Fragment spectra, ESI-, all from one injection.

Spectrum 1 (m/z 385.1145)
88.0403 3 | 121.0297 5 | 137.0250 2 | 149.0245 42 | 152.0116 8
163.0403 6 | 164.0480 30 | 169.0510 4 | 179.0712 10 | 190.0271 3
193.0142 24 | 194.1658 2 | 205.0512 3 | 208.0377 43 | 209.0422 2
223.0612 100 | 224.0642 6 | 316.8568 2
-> C17H21O10-; most likely C17H22O10 as [M-H]-. No structure assigned. Confidence 0.99. Collision energy 27.5.
Structure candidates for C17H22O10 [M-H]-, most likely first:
Sinapic acid O-glucoside, COc1cc(C=CC(=O)O)cc(OC)c1OC1OC(CO)C(O)C(O)C1O: 0.49
Sinapoylhexoside, COc1cc(C=CC(=O)OC2OC(CO)C(O)C(O)C2O)cc(OC)c1O: 0.16
other: 0.35
Assigned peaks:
121.0297 = C7H5O2-
149.0245 = C8H5O3-
163.0403 = C9H7O3-
164.0480 = C9H8O3-•
179.0712 = C10H11O3-
193.0142 = C9H5O5-
208.0377 = C10H8O5-•
223.0612 = C11H11O5-

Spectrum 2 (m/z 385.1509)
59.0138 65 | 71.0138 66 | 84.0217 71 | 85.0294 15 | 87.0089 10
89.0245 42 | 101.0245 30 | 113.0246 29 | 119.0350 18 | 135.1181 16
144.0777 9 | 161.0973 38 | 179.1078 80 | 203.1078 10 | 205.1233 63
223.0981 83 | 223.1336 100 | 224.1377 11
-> C18H25O9-; most likely C18H26O9 as [M-H]-. No structure assigned. Confidence 0.98. Collision energy 27.5.
Assigned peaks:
59.0138 = C2H3O2-
71.0138 = C3H3O2-
85.0294 = C4H5O2-
87.0089 = C3H3O3-
89.0245 = C3H5O3-
101.0245 = C4H5O3-
113.0246 = C5H5O3-
119.0350 = C4H7O4-
135.1181 = C10H15-
161.0973 = C11H13O-
179.1078 = C11H15O2-
203.1078 = C13H15O2-
205.1233 = C13H17O2-
223.0981 = C12H15O4-
223.1336 = C13H19O3-

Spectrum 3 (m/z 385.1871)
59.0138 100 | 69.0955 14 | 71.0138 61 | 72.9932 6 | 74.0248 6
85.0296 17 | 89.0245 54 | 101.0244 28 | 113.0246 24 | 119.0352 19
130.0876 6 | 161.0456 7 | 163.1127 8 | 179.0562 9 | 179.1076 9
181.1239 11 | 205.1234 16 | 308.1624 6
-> Ion formula C19H29O8-; adduct and structure open. Confidence 1.00. Collision energy 27.5.
Assigned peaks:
59.0138 = C2H3O2-
71.0138 = C3H3O2-
72.9932 = C2HO3-
85.0296 = C4H5O2-
89.0245 = C3H5O3-
101.0244 = C4H5O3-
113.0246 = C5H5O3-
119.0352 = C4H7O4-
161.0456 = C6H9O5-
163.1127 = C11H15O-
179.0562 = C6H11O6-
179.1076 = C11H15O2-
181.1239 = C11H17O2-
205.1234 = C13H17O2-

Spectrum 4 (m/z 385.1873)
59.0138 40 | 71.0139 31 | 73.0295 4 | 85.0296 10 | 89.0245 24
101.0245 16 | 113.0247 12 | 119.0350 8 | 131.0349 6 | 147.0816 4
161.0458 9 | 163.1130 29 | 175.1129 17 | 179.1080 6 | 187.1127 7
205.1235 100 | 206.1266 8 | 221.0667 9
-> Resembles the [M-H]- spectrum of Benzenepentanoic acid, beta-(hexopyranosyloxy)- (O=C(O)CC(CCc1ccccc1)OC1OC(CO)C(O)C(O)C1O, m/z 355.1398); the precursor differs by +C2H6. So [M-H]- of C19H30O8. The scaffold is a hypothesis. Collision energy 27.5.
Assigned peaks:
59.0138 = C2H3O2-
71.0139 = C3H3O2-
73.0295 = C3H5O2-
85.0296 = C4H5O2-
89.0245 = C3H5O3-
101.0245 = C4H5O3-
113.0247 = C5H5O3-
119.0350 = C4H7O4-
131.0349 = C5H7O4-
161.0458 = C6H9O5-
205.1235 = C13H17O2-

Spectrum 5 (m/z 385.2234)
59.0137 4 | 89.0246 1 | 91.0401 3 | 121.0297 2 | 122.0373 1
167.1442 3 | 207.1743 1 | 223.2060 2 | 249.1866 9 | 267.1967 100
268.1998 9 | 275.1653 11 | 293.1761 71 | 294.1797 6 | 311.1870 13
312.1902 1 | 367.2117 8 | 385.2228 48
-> Ion formula C20H33O7-; adduct and structure open. Confidence 1.00. Collision energy 27.5.
Assigned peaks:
249.1866 = C16H25O2-
267.1967 = C16H27O3-
275.1653 = C17H23O3-
293.1761 = C17H25O4- (C3H8O3 lost)
311.1870 = C17H27O5- (C3H6O2 lost)
385.2228 = C20H33O7- (precursor)
